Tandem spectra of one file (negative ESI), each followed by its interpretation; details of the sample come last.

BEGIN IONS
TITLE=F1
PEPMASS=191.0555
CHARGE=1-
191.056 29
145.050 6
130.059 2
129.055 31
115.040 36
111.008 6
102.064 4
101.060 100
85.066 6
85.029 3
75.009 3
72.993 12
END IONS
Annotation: Composition C7H11O6-; not identified further. Confidence 1.00. Elutes at 2.3 min. CE 35.
Peaks:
- m/z 191.056 precursor
- m/z 145.050 C6H9O4-
- m/z 129.055 C6H9O3-
- m/z 115.040 C5H7O3-
- m/z 111.008 C5H3O3-
- m/z 101.060 C5H9O2-
- m/z 85.066 C5H9O-
- m/z 72.993 C2HO3-

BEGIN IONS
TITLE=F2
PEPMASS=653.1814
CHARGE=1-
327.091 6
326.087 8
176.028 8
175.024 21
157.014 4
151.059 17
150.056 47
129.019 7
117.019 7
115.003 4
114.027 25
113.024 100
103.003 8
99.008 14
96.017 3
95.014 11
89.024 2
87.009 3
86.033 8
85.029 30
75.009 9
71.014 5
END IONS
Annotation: Composition C28H33N2O16-; not identified further. Class: Organooxygen compounds. Confidence 0.98. Elutes at 2.3 min. CE 35.
Peaks:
- m/z 326.087 C14H16NO8-
- m/z 175.024 C6H7O6-
- m/z 150.056 C8H8NO2-
- m/z 129.019 C5H5O4-
- m/z 117.019 C4H5O4-
- m/z 113.024 C5H5O3-
- m/z 103.003 C3H3O4-
- m/z 99.008 C4H3O3-
- m/z 95.014 C5H3O2-
- m/z 85.029 C4H5O2-
- m/z 75.009 C2H3O3-
- m/z 71.014 C3H3O2-
Structure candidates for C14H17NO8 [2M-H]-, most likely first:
- Acetaminophen glucuronide, CC(=O)Nc1ccc(OC2OC(C(=O)O)C(O)C(O)C2O)cc1 30%
- none of these 70%

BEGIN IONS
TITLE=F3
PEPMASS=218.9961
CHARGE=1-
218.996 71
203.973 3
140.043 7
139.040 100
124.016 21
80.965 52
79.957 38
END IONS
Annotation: Composition C7H7O6S-; not identified further. Class: Organic sulfuric acids and derivatives. Confidence 1.00. Elutes at 2.3 min. CE 35.
Peaks:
- m/z 218.996 precursor
- m/z 139.040 C7H7O3-
- m/z 124.016 C6H4O3-•
- m/z 80.965 HO3S-

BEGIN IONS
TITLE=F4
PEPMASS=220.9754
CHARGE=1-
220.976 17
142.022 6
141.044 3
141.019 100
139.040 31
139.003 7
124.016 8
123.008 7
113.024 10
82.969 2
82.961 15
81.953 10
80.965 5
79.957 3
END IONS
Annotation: C6H5O7S-; most likely C6H6O7S as [M-H]-. No structure assigned. Class: Organic sulfuric acids and derivatives. Confidence 0.99. Elutes at 2.3 min. CE 35.
Peaks:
- m/z 220.976 precursor
- m/z 141.019 C6H5O4-
- m/z 113.024 C5H5O3-
- m/z 80.965 HO3S-

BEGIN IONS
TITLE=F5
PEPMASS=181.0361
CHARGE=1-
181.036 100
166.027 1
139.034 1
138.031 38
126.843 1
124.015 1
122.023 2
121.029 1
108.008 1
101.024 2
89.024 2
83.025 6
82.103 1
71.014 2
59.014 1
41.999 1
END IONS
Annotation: Composition C6H5N4O3-; not identified further. Class: Imidazopyrimidines. Confidence 1.00. Elutes at 2.3 min. CE 35.
Peaks:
- m/z 181.036 precursor
- m/z 138.031 C5H4N3O2-
- m/z 83.025 C3H3N2O-
- m/z 71.014 C3H3O2-

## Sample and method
Mass spectrometer: Thermo Orbitrap Exploris 480
Study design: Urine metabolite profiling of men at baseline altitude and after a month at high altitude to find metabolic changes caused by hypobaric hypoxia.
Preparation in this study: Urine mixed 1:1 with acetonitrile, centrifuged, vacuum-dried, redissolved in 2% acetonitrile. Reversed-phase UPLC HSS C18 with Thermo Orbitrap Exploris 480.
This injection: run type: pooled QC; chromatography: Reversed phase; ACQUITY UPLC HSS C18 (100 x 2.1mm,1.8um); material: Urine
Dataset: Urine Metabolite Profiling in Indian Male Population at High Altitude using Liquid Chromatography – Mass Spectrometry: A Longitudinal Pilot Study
